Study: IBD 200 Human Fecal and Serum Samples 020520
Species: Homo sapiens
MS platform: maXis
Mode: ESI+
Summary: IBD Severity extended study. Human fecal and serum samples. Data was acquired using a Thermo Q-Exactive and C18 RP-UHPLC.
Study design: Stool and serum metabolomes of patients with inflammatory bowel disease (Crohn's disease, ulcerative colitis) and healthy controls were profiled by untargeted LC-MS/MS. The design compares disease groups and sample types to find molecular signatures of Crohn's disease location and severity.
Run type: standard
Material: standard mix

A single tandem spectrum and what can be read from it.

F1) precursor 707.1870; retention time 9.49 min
(357.0708 : 999); (355.0677 : 893)
(223.0634 : 631); (431.0791 : 551)
(371.0953 : 506); (356.0714 : 503)
(299.0595 : 451); (373.1024 : 436)
(144.0766 : 400); (343.0174 : 378)
(341.0144 : 372); (372.1007 : 352)
(301.0647 : 349); (287.0040 : 343)
(300.0742 : 311); (286.0125 : 295)
(283.0518 : 291); (267.0001 : 282) = C7H7O11+
(358.0682 : 282); (73.0299 : 279) = C3H5O2+
(73.0470 : 279); (647.3820 : 259)
(363.0204 : 247); (281.0560 : 243) = C18H10NaO2+
(285.0068 : 234); (89.0615 : 227) = C4H9O2+
(615.3443 : 221); (432.0868 : 218)
(360.0215 : 208); (225.0414 : 199) = C10H9O6+
(226.0719 : 199); (298.0762 : 192)
(445.1272 : 189); (361.0233 : 186)
Annotation?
Composition C30H36NaO18+; not identified further. This ion alone may not settle the call.
